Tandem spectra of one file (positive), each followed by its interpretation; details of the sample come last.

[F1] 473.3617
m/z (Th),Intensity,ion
115.0752,100,C6H11O2+
71.0491,52,C4H7O+
123.1166,28,C9H15+
455.3513,28,C30H47O3+ loss of H2O
109.1010,26,C8H13+
107.0854,25,C8H11+
121.1011,25,C9H13+
95.0854,23,C7H11+
135.1167,21,C10H15+
133.1010,19,C10H13+
329.2462,18,C22H33O2+ loss of C8H16O2
437.3407,17,C30H45O2+ loss of 2 H2O
147.1166,17,C11H15+
359.2939,15,C24H39O2+ loss of C6H10O2
159.1166,15,C12H15+
97.0647,14,C6H9O+
81.0698,14,C6H9+
167.1064,13,C10H15O2+
127.1115,12,C8H15O+
143.1065,12,C8H15O2+
249.1848,12,C16H25O2+
223.1687,12,C14H23O2+
189.1636,11,C14H21+
331.2625,11,C22H35O2+ loss of C8H14O2
261.1845,11,C17H25O2+
69.0699,10,C5H9+
97.1011,10,C7H13+
473.3605,10,C30H49O4+ precursor
173.1323,10,C13H17+
187.1480,10,C14H19+
369.2781,10,C25H37O2+ loss of C5H12O2
201.1635,10,C15H21+
145.1011,9,C11H13+
149.1322,9,C11H17+
161.1323,9,C12H17+
119.0854,9,C9H11+
Annotation: Ion formula C30H49O4+; adduct and structure open. Retention time: 5.0 min.

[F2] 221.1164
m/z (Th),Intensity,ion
221.1166,100,C13H17O3+ precursor
165.0907,47,C10H13O2+ loss of C3H4O
183.1013,36,C10H15O3+ loss of C3H2
181.0856,32,C10H13O3+ loss of C3H4
147.1165,30,C11H15+ loss of C2H2O3
123.0802,27,C8H11O+ loss of C5H6O2
175.1114,19,C12H15O+ loss of CH2O2
111.0439,18,C6H7O2+ loss of C7H10O
137.0959,16,C9H13O+ loss of C4H4O2
83.0126,14,C4H3O2+ loss of C9H14O
119.0854,11,C9H11+ loss of C4H6O3
203.1063,11,C13H15O2+ loss of H2O
69.0335,11,C4H5O+ loss of C9H12O2
109.1010,9,C8H13+ loss of C5H4O3
95.0854,9,C7H11+ loss of C6H6O3
188.0828,7,C12H12O2+•
157.1009,7,C12H13+ loss of CH2O2 + H2O
185.0958,6,C13H13O+ loss of 2 H2O
105.0698,5,C8H9+ loss of C5H8O3
147.0802,5,C10H11O+ loss of C3H6O2
121.1009,5,C9H13+ loss of C4H4O3
107.0853,4,C8H11+ loss of C5H6O3
133.1010,4,C10H13+ loss of C3H4O3
161.0958,4,C11H13O+ loss of C2H4O2
125.0232,4,C6H5O3+ loss of C7H12
175.0756,4,C11H11O2+ loss of C2H6O
163.0751,3,C10H11O2+ loss of C3H6O
83.0490,3,C5H7O+ loss of C8H10O2
57.0337,3,C3H5O+ loss of C10H12O2
166.0941,3,
193.0859,3,C11H13O3+ loss of C2H4
93.0697,3,C7H9+ loss of C6H8O3
91.0539,3,C7H7+ loss of C6H10O3
178.1220,2,
142.0775,2,
135.0804,2,C9H11O+ loss of C4H6O2
Annotation: Ion formula C13H17O3+; adduct and structure open. Retention time: 5.0 min.

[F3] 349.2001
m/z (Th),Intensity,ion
167.1064,100,C10H15O2+ loss of C10H14O3
183.1014,68,C10H15O3+ loss of C10H14O2
301.1541,40,
349.2036,33,C20H29O5+ precursor
331.1624,30,
123.0439,23,C7H7O2+
273.1593,19,
285.1599,15,
313.1537,15,
163.0751,14,C10H11O2+ loss of C10H18O3
165.0906,14,C10H13O2+ loss of C10H16O3
303.0648,13,
293.0441,8,
81.0699,8,C6H9+
93.0698,8,C7H9+
191.0700,8,C11H11O3+ loss of C9H18O2
279.0645,8,
95.0854,7,C7H11+
168.1098,7,
109.1010,7,C8H13+
302.1576,6,
289.1432,6,C17H21O4+ loss of C3H8O
69.0698,6,C5H9+
267.1609,5,
167.0685,5,
137.0597,5,C8H9O2+
121.1012,5,C9H13+
331.0582,5,
296.1532,5,
107.0856,4,C8H11+
119.0854,4,C9H11+
105.0699,4,C8H9+
95.0491,4,C6H7O+
55.0181,4,
125.0595,4,
184.1046,4,
Annotation: Ion formula C20H29O5+; adduct and structure open. Retention time: 5.0 min.

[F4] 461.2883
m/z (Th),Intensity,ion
283.1687,100,C19H23O2+ loss of C8H18O4
301.1791,72,C19H25O3+ loss of C8H16O3
443.2782,63,C27H39O5+ loss of H2O
85.0647,32,C5H9O+
113.0595,27,C6H9O2+
273.1845,26,C18H25O2+ loss of C9H16O4
265.1584,24,
461.2888,21,C27H41O6+ precursor
385.2364,19,C24H33O4+ loss of C3H8O2
425.2672,18,C27H37O4+ loss of 2 H2O
223.1476,16,C17H19+
255.1739,14,C18H23O+
253.1582,13,C18H21O+
237.1632,13,C18H21+
284.1723,12,
271.1690,10,C18H23O2+ loss of C9H18O4
444.2815,10,
211.1477,10,C16H19+
407.2569,9,C27H35O3+ loss of 3 H2O
302.1825,8,
67.0542,8,C5H7+
95.0490,8,C6H7O+
295.2047,7,C21H27O+ loss of C6H14O5
145.1010,7,C11H13+
173.0958,7,C12H13O+
183.1168,6,C14H15+
191.1065,6,C12H15O2+
195.1166,5,C15H15+
313.2160,5,C21H29O2+ loss of C6H12O4
177.0907,5,C11H13O2+
185.1322,5,C14H17+
367.2263,5,C24H31O3+ loss of C3H10O3
247.1485,5,C19H19+
209.1321,5,C16H17+
123.0802,5,C8H11O+
95.0853,5,C7H11+
Annotation: Ion formula C27H41O6+; adduct and structure open. Retention time: 4.9 min.

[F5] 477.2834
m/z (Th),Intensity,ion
317.1738,100,C19H25O4+ loss of C8H16O3
133.1009,41,C10H13+
281.1530,15,
209.1320,15,C16H17+
459.2730,14,C27H39O6+ loss of H2O
318.1772,12,
251.1425,11,C18H19O+
299.1635,9,C19H23O3+ loss of C8H18O4
269.1530,7,C18H21O2+
271.1689,7,C18H23O2+
257.1531,6,C17H21O2+
477.2843,6,C27H41O7+ precursor
401.2312,5,C24H33O5+ loss of C3H8O2
85.0646,4,C5H9O+
113.0595,3,
Annotation: C27H41O7+; most likely C27H40O7 as [M+H]+. No structure assigned. Retention time: 4.8 min.

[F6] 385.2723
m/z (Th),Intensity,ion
385.2726,100,C25H37O3+ precursor
367.2622,80,C25H35O2+ loss of H2O
95.0854,31,C7H11+
107.0853,30,C8H11+
349.2518,30,C25H33O+ loss of 2 H2O
135.1165,29,C10H15+
224.1429,28,
121.1009,25,C9H13+
81.0698,24,C6H9+
231.1373,22,C15H19O2+ loss of C10H18O
109.1010,22,C8H13+
147.1165,20,C11H15+
93.0697,20,C7H9+
201.1634,20,C15H21+ loss of C10H16O3
215.1789,19,C16H23+ loss of C9H14O3
119.0853,19,C9H11+
185.1322,18,C14H17+
133.1009,17,C10H13+
368.2650,15,
151.0750,15,C9H11O2+
213.1268,15,C15H17O+ loss of C10H20O2
159.1164,15,C12H15+
163.1477,15,C12H19+
149.1323,15,C11H17+
321.2570,14,C24H33+ loss of CH2O2 + H2O
337.2515,14,C24H33O+ loss of CH4O2
161.1321,14,C12H17+
105.0696,13,C8H9+
145.1009,13,C11H13+
175.1113,12,C12H15O+
339.2674,11,C24H35O+ loss of CH2O2
123.1166,10,C9H15+
173.1320,10,C13H17+
157.1008,10,C12H13+
203.1791,9,C15H23+ loss of C10H14O3
123.0801,9,C8H11O+
Annotation: Ion formula C25H37O3+; adduct and structure open. Retention time: 4.9 min.

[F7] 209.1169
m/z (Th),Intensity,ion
163.1113,100,C11H15O+ loss of CH2O2
95.0853,77,C7H11+ loss of C5H6O3
123.0802,75,C8H11O+ loss of C4H6O2
121.1009,72,C9H13+ loss of C3H4O3
209.1162,59,C12H17O3+ precursor
139.1115,46,C9H15O+ loss of C3H2O2
141.0543,41,C7H9O3+ loss of C5H8
167.1072,34,C10H15O2+ loss of C2H2O
149.0959,28,C10H13O+ loss of C2H4O2
154.0495,28,
135.1165,27,C10H15+ loss of C2H2O3
191.1060,27,C12H15O2+ loss of H2O
145.1009,25,C11H13+ loss of CH2O2 + H2O
113.0231,16,C5H5O3+ loss of C7H12
107.0853,15,C8H11+ loss of C4H6O3
93.0697,13,C7H9+ loss of C5H8O3
139.0751,12,C8H11O2+ loss of C4H6O
151.0387,10,C8H7O3+ loss of C4H10
69.0699,10,C5H9+ loss of C7H8O3
173.0955,10,C12H13O+ loss of 2 H2O
169.0493,10,
111.0802,9,C7H11O+ loss of C5H6O2
167.0702,9,C9H11O3+ loss of C3H6
149.0596,9,C9H9O2+ loss of C3H8O
105.0696,9,C8H9+ loss of C4H8O3
119.0853,9,C9H11+ loss of C3H6O3
67.0542,8,C5H7+ loss of C7H10O3
135.0802,7,C9H11O+ loss of C3H6O2
99.0439,7,C5H7O2+ loss of C7H10O
137.0958,7,C9H13O+ loss of C3H4O2
109.1010,7,C8H13+ loss of C4H4O3
121.0645,7,C8H9O+ loss of C4H8O2
83.0489,7,C5H7O+ loss of C7H10O2
151.0748,7,C9H11O2+ loss of C3H6O
81.0697,6,C6H9+ loss of C6H8O3
148.0879,6,
Annotation: Ion formula C12H17O3+; adduct and structure open. Retention time: 4.7 min.

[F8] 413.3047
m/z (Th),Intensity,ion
253.1946,100,C19H25+ loss of C8H16O3
285.1843,50,C19H25O2+ loss of C8H16O
99.0439,38,C5H7O2+
395.2955,24,
271.2049,21,C19H27O+ loss of C8H14O2
413.3093,17,
143.0853,13,C11H11+
147.1165,12,C11H15+
157.1008,12,C12H13+
254.1978,12,
109.1011,10,C8H13+
267.1739,10,C19H23O+ loss of C8H18O2
159.1165,10,C12H15+
171.1166,10,C13H15+
121.1008,9,C9H13+
133.1009,9,C10H13+
165.0906,8,C10H13O2+
107.0853,8,C8H11+
95.0854,7,C7H11+
81.0697,7,C6H9+
85.0647,7,C5H9O+
286.1880,7,
214.1068,7,
337.2526,7,C24H33O+ loss of C3H8O2
145.1011,6,C11H13+
225.1629,6,C17H21+ loss of C10H20O3
213.1634,6,C16H21+
119.0855,6,C9H11+
69.0698,5,C5H9+
395.1927,5,
161.1322,5,C12H17+
135.1164,5,C10H15+
93.0697,5,C7H9+
211.1478,5,C16H19+
113.0594,5,C6H9O2+
105.0697,5,C8H9+
Annotation: Ion formula C27H41O3+; adduct and structure open. Class: Steroids and steroid derivatives. Retention time: 4.7 min.

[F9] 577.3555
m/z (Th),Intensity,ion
365.2036,100,
474.2928,76,C24H41N3NaO5+ loss of C4H9NO2
577.3556,21,C28H50N4NaO7+ precursor
252.1200,20,C11H19NNaO4+
492.3033,18,C24H43N3NaO6+ loss of C4H7NO
430.3029,18,C23H41N3NaO3+ loss of C5H9NO4
376.2197,17,C18H31N3NaO4+
251.1361,13,C11H20N2NaO3+
100.1119,12,C6H14N+
475.2957,10,
366.2069,9,
212.1277,7,C11H18NO3+
319.1981,6,
184.1328,4,C10H18NO2+
234.1096,4,
224.1640,3,
Annotation: C28H50N4NaO7+; most likely C28H50N4O7 as [M+Na]+. No structure assigned. Retention time: 4.8 min.

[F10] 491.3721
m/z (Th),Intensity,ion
115.0752,100,C6H11O2+
359.2939,72,C24H39O2+ loss of C6H12O3
123.1166,65,C9H15+
329.2464,56,C22H33O2+ loss of C8H18O3
71.0491,55,C4H7O+
455.3510,55,C30H47O3+ loss of 2 H2O
109.1011,46,C8H13+
107.0853,43,C8H11+
135.1166,41,C10H15+
95.0854,39,C7H11+
121.1010,37,C9H13+
133.1010,32,C10H13+
437.3406,31,C30H45O2+ loss of 3 H2O
167.1063,29,C10H15O2+
147.1166,27,C11H15+
223.1687,26,C14H23O2+
81.0698,23,C6H9+
97.1011,21,C7H13+
143.1064,20,C8H15O2+
331.2625,20,C22H35O2+ loss of C8H16O3
187.1478,19,C14H19+
289.2157,18,C19H29O2+
189.1636,18,C14H21+
219.1742,18,C15H23O+
201.1635,18,C15H21+
237.1845,18,C15H25O2+
249.1847,17,C16H25O2+
369.2785,16,
159.1166,16,C12H15+
93.0697,16,C7H9+
119.0853,16,C9H11+
149.1322,16,C11H17+
181.1221,16,C11H17O2+
231.2102,14,C17H27+
235.1689,14,C15H23O2+
97.0646,14,C6H9O+
Annotation: Ion formula C30H51O5+; adduct and structure open. Retention time: 5.0 min.

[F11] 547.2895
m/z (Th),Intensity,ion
529.2786,100,C30H41O8+ loss of H2O
113.0595,98,C6H9O2+
85.0647,89,C5H9O+
283.1689,77,C19H23O2+
471.2367,56,C27H35O7+ loss of C3H8O2
95.0490,53,C6H7O+
425.2676,40,C27H37O4+ loss of C3H6O5
313.2158,37,C21H29O2+
67.0543,36,C5H7+
223.1479,29,C17H19+
265.1584,24,C19H21O+
295.2048,22,C21H27O+
547.2827,18,
105.0697,18,C8H9+
253.1949,18,C19H25+
55.0181,17,C3H3O+
407.2561,16,C27H35O3+ loss of C3H8O6
485.2123,16,
171.1165,16,C13H15+
530.2830,15,
367.2255,15,C24H31O3+ loss of C6H12O6
191.1063,14,C12H15O2+
121.0646,14,C8H9O+
221.1322,13,C17H17+
185.1321,13,C14H17+
95.0854,12,C7H11+
199.1479,11,C15H19+
173.0959,11,C12H13O+
169.1009,10,C13H13+
183.1166,10,C14H15+
284.1727,10,
119.0856,10,C9H11+
301.1797,10,C19H25O3+
243.1378,10,C16H19O2+
159.1163,10,C12H15+
247.1478,9,C19H19+
Annotation: Ion formula C30H43O9+; adduct and structure open. Retention time: 5.0 min.

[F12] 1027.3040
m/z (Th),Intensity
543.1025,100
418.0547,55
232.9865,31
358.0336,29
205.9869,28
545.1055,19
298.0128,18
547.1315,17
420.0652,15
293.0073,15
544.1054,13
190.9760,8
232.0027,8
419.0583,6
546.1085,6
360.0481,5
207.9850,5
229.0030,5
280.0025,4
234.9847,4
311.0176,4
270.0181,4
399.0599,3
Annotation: No confident match or formula. Retention time: 4.8 min.

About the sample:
Source: Alternaria
Instrument: Q Exactive
Study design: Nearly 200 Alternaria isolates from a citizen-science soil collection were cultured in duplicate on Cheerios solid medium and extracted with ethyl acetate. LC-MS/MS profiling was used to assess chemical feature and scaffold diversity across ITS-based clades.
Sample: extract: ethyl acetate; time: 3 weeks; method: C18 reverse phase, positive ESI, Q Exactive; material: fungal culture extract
Dataset: Chemical and Genetic Fungal Diversity
Accession: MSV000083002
